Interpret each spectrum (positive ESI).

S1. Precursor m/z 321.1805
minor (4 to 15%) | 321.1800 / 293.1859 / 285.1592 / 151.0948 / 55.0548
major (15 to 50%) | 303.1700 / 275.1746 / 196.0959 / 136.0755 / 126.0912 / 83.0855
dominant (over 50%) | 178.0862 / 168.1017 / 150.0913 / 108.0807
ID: C17H25N2O4+; most likely C17H24N2O4 as [M+H]+. No structure assigned. (p = 0.92). RT 3.7 min.
Annotated peaks: m/z 55.0548 C4H7+; m/z 83.0855 C6H11+; m/z 108.0807 C7H10N+; m/z 126.0912 C7H12NO+ (C10H13NO3 lost); m/z 136.0755 C8H10NO+ (C9H15NO3 lost); m/z 150.0913 C9H12NO+ (C8H13NO3 lost); m/z 168.1017 C9H14NO2+ (C8H11NO2 lost); m/z 178.0862 C10H12NO2+ (C7H13NO2 lost); m/z 196.0959 C10H14NO3+ (C7H11NO lost); m/z 275.1746 C16H23N2O2+ (CH2O2 lost); m/z 285.1592 C17H21N2O2+ (2 H2O lost); m/z 293.1859 C16H25N2O3+ (CO lost); m/z 303.1700 C17H23N2O3+ (H2O lost); m/z 321.1800 precursor

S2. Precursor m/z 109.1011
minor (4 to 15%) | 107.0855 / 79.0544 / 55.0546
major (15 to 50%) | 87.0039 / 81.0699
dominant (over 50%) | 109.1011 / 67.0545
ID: Composition C8H13+; not identified further. (p = 1.00). RT 4.1 min.
Annotated peaks: m/z 55.0546 C4H7+ (C4H6 lost); m/z 67.0545 C5H7+ (C3H6 lost); m/z 79.0544 C6H7+ (C2H6 lost); m/z 81.0699 C6H9+ (C2H4 lost); m/z 109.1011 precursor

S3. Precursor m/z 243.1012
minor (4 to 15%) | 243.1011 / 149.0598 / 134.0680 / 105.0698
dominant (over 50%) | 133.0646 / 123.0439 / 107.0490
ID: Equol, C15H14O3, [M+H]+, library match (level 2). SMILES Oc1ccc(C2COc3cc(O)ccc3C2)cc1. Belongs to Phenylpropanoids and polyketides / Isoflavonoids. RT 4.2 min.
Annotated peaks: m/z 105.0698 C8H9+ (C7H6O3 lost); m/z 107.0490 C7H7O+ hydroxybenzyl; m/z 123.0439 C7H7O2+ (C8H8O lost); m/z 133.0646 C9H9O+ (C6H6O2 lost); m/z 149.0598 C9H9O2+ (*C1COc2cc(O)ccc2C1); m/z 243.1011 precursor

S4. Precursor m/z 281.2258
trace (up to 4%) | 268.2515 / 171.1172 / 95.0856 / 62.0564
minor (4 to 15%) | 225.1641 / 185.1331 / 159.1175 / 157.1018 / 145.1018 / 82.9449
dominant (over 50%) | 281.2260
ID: Composition C21H29+; not identified further. (p = 0.97). RT 4.0 min.
Chance of each structure for C21H32O2 [M+H-2H2O]+: CCC1CCC2C3=CC=C4CC(O)CC(O)C4(C)C3CCC12C, p=24%; C=CC1(O)CCC2C3CC=C4CC(O)CCC4(C)C3CCC21C, p=8%; CC12CCC(O)CC1=CC=C1C2CCC2(C)C(CCO)CCC12, p=6%; CCC1C(O)CC2C3=CC=C4CC(O)CCC4(C)C3CCC21C, p=3%; other, p=59%
Annotated peaks: m/z 95.0856 C7H11+ (C14H18 lost); m/z 145.1018 C11H13+ (C10H16 lost); m/z 157.1018 C12H13+ (C9H16 lost); m/z 159.1175 C12H15+ (C9H14 lost); m/z 171.1172 C13H15+ (C8H14 lost); m/z 185.1331 C14H17+ (C7H12 lost); m/z 225.1641 C17H21+ (C4H8 lost); m/z 281.2260 precursor

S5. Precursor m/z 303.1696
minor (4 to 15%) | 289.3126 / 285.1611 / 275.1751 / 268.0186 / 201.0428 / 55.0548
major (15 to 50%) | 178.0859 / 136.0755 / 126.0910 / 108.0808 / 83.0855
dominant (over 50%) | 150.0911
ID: Composition C17H23N2O3+; not identified further. (p = 0.99). RT 3.7 min.
Annotated peaks: m/z 55.0548 C4H7+; m/z 83.0855 C6H11+; m/z 108.0808 C7H10N+ (C10H13NO3 lost); m/z 126.0910 C7H12NO+ (C10H11NO2 lost); m/z 136.0755 C8H10NO+ (C9H13NO2 lost); m/z 150.0911 C9H12NO+ (C8H11NO2 lost); m/z 178.0859 C10H12NO2+ (C7H11NO lost); m/z 275.1751 C16H23N2O2+ (CO lost)

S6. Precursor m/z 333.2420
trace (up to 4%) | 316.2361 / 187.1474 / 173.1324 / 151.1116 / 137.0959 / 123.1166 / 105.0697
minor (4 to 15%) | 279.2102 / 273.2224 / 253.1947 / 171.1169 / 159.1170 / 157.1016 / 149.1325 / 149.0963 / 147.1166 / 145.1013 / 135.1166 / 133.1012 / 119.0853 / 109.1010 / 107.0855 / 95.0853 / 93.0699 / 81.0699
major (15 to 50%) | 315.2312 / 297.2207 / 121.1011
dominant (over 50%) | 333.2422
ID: Composition C21H33O3+; not identified further. Likely class: Steroids and steroid derivatives. (p = 1.00). RT 4.0 min.
Annotated peaks: m/z 81.0699 C6H9+; m/z 93.0699 C7H9+; m/z 95.0853 C7H11+; m/z 105.0697 C8H9+; m/z 107.0855 C8H11+; m/z 109.1010 C8H13+; m/z 119.0853 C9H11+; m/z 121.1011 C9H13+; m/z 123.1166 C9H15+; m/z 133.1012 C10H13+; m/z 135.1166 C10H15+ (C11H18O3 lost); m/z 137.0959 C9H13O+ (C12H20O2 lost); m/z 145.1013 C11H13+ (C10H20O3 lost); m/z 147.1166 C11H15+ (C10H18O3 lost); m/z 149.0963 C10H13O+ (C11H20O2 lost); m/z 149.1325 C11H17+ (C10H16O3 lost); m/z 151.1116 C10H15O+ (C11H18O2 lost); m/z 157.1016 C12H13+ (C9H20O3 lost); m/z 159.1170 C12H15+ (C9H18O3 lost); m/z 171.1169 C13H15+ (C8H18O3 lost); m/z 173.1324 C13H17+ (C8H16O3 lost); m/z 187.1474 C14H19+ (C7H14O3 lost); m/z 253.1947 C19H25+ (C2H8O3 lost); m/z 279.2102 C21H27+ (3 H2O lost); m/z 297.2207 C21H29O+ (2 H2O lost); m/z 315.2312 C21H31O2+ (H2O lost); m/z 333.2422 precursor

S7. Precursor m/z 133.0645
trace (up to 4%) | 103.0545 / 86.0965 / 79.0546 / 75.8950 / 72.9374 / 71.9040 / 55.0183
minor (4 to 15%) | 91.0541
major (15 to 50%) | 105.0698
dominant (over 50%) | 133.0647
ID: Composition C9H9O+; not identified further. (p = 1.00). RT 3.7 min.
Annotated peaks: m/z 55.0183 C3H3O+ (C6H6 lost); m/z 79.0546 C6H7+ (C3H2O lost); m/z 91.0541 C7H7+ (C2H2O lost); m/z 103.0545 C8H7+ (CH2O lost); m/z 105.0698 C8H9+ (CO lost); m/z 133.0647 precursor

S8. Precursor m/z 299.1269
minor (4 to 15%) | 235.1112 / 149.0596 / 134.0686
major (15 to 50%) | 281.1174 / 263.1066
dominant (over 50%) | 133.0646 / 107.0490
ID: [M+H]+ of Enterolactone (C18H18O4); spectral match. O=C1OCC(Cc2cccc(O)c2)C1Cc1cccc(O)c1. Class: Lignans, neolignans and related compounds > Furanoid lignans. RT 3.6 min.
Annotated peaks: m/z 107.0490 C7H7O+ (*Cc1cccc(O)c1); m/z 133.0646 C9H9O+ (C9H10O3 lost); m/z 149.0596 C9H9O2+ (C9H10O2 lost); m/z 235.1112 C17H15O+ (CH2O2 + H2O lost); m/z 263.1066 C18H15O2+ (2 H2O lost); m/z 281.1174 C18H17O3+ (H2O lost)

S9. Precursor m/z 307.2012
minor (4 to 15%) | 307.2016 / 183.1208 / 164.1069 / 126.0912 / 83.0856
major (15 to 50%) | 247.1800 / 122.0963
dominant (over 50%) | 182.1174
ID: Tentative composition C17H27N2O3+. (p = 0.51). RT 4.1 min.
Annotated peaks: m/z 83.0856 C6H11+; m/z 122.0963 C8H12N+ (C9H15NO3 lost); m/z 126.0912 C7H12NO+ (C10H15NO2 lost); m/z 164.1069 C10H14NO+ (C7H13NO2 lost); m/z 182.1174 C10H16NO2+ (C7H11NO lost); m/z 247.1800 C15H23N2O+ (C2H4O2 lost); m/z 307.2016 precursor

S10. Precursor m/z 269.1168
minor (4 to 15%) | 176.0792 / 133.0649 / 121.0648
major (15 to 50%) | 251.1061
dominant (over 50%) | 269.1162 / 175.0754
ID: Composition C17H17O3+; not identified further. (p = 1.00). RT 4.1 min.
Annotated peaks: m/z 121.0648 C8H9O+ (C9H8O2 lost); m/z 133.0649 C9H9O+ (C8H8O2 lost); m/z 175.0754 C11H11O2+ (C6H6O lost); m/z 251.1061 C17H15O2+ (H2O lost); m/z 269.1162 precursor

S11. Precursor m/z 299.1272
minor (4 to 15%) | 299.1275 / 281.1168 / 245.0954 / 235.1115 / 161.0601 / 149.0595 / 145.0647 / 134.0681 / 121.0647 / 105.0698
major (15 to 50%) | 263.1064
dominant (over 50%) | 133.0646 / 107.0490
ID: Neutral formula C18H18O4 ([M+H]+); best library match Enterolactone, SMILES O=C1OCC(Cc2cccc(O)c2)C1Cc1cccc(O)c1. Compound class: Lignans, neolignans and related compounds > Furanoid lignans. RT 4.2 min.
Annotated peaks: m/z 105.0698 C8H9+ (C10H10O4 lost); m/z 107.0490 C7H7O+ (*Cc1cccc(O)c1); m/z 121.0647 C8H9O+ (C10H10O3 lost); m/z 133.0646 C9H9O+ (C9H10O3 lost); m/z 145.0647 C10H9O+ (C8H10O3 lost); m/z 149.0595 C9H9O2+ (C9H10O2 lost); m/z 161.0601 C10H9O2+ (C8H10O2 lost); m/z 235.1115 C17H15O+ (CH2O2 + H2O lost); m/z 245.0954 C18H13O+ (3 H2O lost); m/z 263.1064 C18H15O2+ (2 H2O lost); m/z 281.1168 C18H17O3+ (H2O lost); m/z 299.1275 precursor

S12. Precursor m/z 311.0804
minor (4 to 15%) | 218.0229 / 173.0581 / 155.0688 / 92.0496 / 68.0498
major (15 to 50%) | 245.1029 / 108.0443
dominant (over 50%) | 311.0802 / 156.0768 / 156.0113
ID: [M+H]+, C12H14N4O4S, COc1cc(NS(=O)(=O)c2ccc(N)cc2)nc(OC)n1, Sulfadimethoxine [level 2] The spectrum does not separate it from Sulfadoxine (COc1ncnc(NS(=O)(=O)c2ccc(N)cc2)c1OC). (Benzenoids > Benzene and substituted derivatives). RT 3.6 min.
Annotated peaks: m/z 92.0496 C6H6N+; m/z 108.0443 C6H6NO+; m/z 156.0113 C6H6NO2S+ (C6H9N3O2 lost); m/z 156.0768 C6H10N3O2+ (C6H5NO2S lost); m/z 218.0229 C6H8N3O4S+ (C6H7N lost); m/z 245.1029 C12H13N4O2+ (H2O2S lost); m/z 311.0802 precursor

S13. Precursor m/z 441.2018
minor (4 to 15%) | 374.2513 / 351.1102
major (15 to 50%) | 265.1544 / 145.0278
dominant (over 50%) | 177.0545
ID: Diferuloyl putrescine, COc1cc(C=CC(=O)NCCCCNC(=O)C=Cc2ccc(O)c(OC)c2)ccc1O; C24H28N2O6, [M+H]+. No standard was run. Likely class: Cinnamic acids and derivatives. (p = 0.93). RT 3.8 min.
Chance of each structure for C24H28N2O6 [M+H]+: Diferuloyl putrescine, COc1cc(C=CC(=O)NCCCCNC(=O)C=Cc2ccc(O)c(OC)c2)ccc1O, p=93%; other, p=7%
Annotated peaks: m/z 145.0278 C9H5O2+; m/z 177.0545 C10H9O3+ feruloyl acylium; m/z 265.1544 C14H21N2O3+ (*NCCCCNC(=O)C=Cc1ccc(O)c(OC)c1)

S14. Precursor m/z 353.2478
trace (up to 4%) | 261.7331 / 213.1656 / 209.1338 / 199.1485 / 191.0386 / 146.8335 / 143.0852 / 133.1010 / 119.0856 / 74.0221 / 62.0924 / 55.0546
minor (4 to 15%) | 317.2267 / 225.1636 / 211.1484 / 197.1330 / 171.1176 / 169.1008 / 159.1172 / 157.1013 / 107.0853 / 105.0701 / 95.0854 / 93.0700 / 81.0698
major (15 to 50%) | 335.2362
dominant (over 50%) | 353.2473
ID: Tentative composition C24H33O2+. (p = 0.80). RT 3.9 min.
Annotated peaks: m/z 55.0546 C4H7+; m/z 81.0698 C6H9+; m/z 93.0700 C7H9+; m/z 95.0854 C7H11+; m/z 105.0701 C8H9+; m/z 107.0853 C8H11+; m/z 119.0856 C9H11+; m/z 133.1010 C10H13+; m/z 143.0852 C11H11+; m/z 157.1013 C12H13+ (C12H20O2 lost); m/z 159.1172 C12H15+ (C12H18O2 lost); m/z 169.1008 C13H13+ (C11H20O2 lost); m/z 171.1176 C13H15+ (C11H18O2 lost); m/z 197.1330 C15H17+ (C9H16O2 lost); m/z 199.1485 C15H19+ (C9H14O2 lost); m/z 211.1484 C16H19+ (C8H14O2 lost); m/z 225.1636 C17H21+ (C7H12O2 lost); m/z 317.2267 C24H29+ (2 H2O lost); m/z 335.2362 C24H31O+ (H2O lost); m/z 353.2473 precursor

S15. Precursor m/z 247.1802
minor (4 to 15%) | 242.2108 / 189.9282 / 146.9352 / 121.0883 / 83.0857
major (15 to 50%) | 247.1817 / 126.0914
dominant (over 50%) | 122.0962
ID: Composition C15H23N2O+; not identified further. (p = 0.98). RT 4.1 min.
Annotated peaks: m/z 83.0857 C6H11+ (C9H12N2O lost); m/z 122.0962 C8H12N+ (C7H11NO lost); m/z 126.0914 C7H12NO+ (C8H11N lost); m/z 247.1817 precursor

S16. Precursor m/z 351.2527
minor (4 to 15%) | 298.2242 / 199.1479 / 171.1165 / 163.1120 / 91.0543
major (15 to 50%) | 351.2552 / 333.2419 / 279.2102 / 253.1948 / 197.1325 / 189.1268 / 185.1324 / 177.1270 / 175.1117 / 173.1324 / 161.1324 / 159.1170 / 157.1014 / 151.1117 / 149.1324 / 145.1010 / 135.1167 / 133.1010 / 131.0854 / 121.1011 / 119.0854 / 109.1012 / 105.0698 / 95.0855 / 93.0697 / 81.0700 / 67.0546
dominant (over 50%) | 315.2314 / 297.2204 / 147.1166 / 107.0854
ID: Composition C21H35O4+; not identified further. Likely class: Steroids and steroid derivatives. (p = 1.00). RT 4.0 min.
Annotated peaks: m/z 67.0546 C5H7+; m/z 81.0700 C6H9+; m/z 91.0543 C7H7+; m/z 93.0697 C7H9+; m/z 95.0855 C7H11+; m/z 105.0698 C8H9+; m/z 107.0854 C8H11+; m/z 109.1012 C8H13+; m/z 119.0854 C9H11+; m/z 121.1011 C9H13+; m/z 131.0854 C10H11+; m/z 133.1010 C10H13+; m/z 135.1167 C10H15+; m/z 145.1010 C11H13+; m/z 147.1166 C11H15+; m/z 149.1324 C11H17+; m/z 151.1117 C10H15O+; m/z 157.1014 C12H13+ (C9H22O4 lost); m/z 159.1170 C12H15+ (C9H20O4 lost); m/z 161.1324 C12H17+ (C9H18O4 lost); m/z 163.1120 C11H15O+ (C10H20O3 lost); m/z 171.1165 C13H15+ (C8H20O4 lost); m/z 173.1324 C13H17+ (C8H18O4 lost); m/z 175.1117 C12H15O+ (C9H20O3 lost); m/z 177.1270 C12H17O+ (C9H18O3 lost); m/z 185.1324 C14H17+ (C7H18O4 lost); m/z 189.1268 C13H17O+ (C8H18O3 lost); m/z 253.1948 C19H25+ (C2H10O4 lost); m/z 279.2102 C21H27+ (H8O4 lost); m/z 297.2204 C21H29O+ (3 H2O lost); m/z 315.2314 C21H31O2+ (2 H2O lost); m/z 333.2419 C21H33O3+ (H2O lost); m/z 351.2552 precursor

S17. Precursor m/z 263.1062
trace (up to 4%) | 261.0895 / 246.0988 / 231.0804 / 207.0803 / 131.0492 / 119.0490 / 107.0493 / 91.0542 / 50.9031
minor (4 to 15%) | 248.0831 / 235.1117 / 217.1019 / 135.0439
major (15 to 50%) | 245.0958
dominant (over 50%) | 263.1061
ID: Composition C18H15O2+; not identified further. (p = 1.00). RT 4.3 min.
Annotated peaks: m/z 91.0542 C7H7+ (C11H8O2 lost); m/z 107.0493 C7H7O+ (C11H8O lost); m/z 119.0490 C8H7O+ (C10H8O lost); m/z 131.0492 C9H7O+ (C9H8O lost); m/z 135.0439 C8H7O2+ (C10H8 lost); m/z 207.0803 C15H11O+ (C3H4O lost); m/z 217.1019 C17H13+ (CH2O2 lost); m/z 231.0804 C17H11O+ (CH4O lost); m/z 235.1117 C17H15O+ (CO lost); m/z 245.0958 C18H13O+ (H2O lost); m/z 248.0831 C17H12O2+•; m/z 263.1061 precursor

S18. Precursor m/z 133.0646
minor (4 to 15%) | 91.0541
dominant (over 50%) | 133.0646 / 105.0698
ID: Composition C9H9O+; not identified further. (p = 1.00). RT 4.2 min.
Annotated peaks: m/z 91.0541 C7H7+ (C2H2O lost); m/z 105.0698 C8H9+ (CO lost); m/z 133.0646 precursor

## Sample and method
Organism: Rattus
MS platform: Q Exactive
Preparation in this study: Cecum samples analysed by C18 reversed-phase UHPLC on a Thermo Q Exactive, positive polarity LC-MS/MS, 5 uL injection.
Material: cecum
Method: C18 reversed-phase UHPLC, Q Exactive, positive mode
Project: SEED - Rat Cecum
Repository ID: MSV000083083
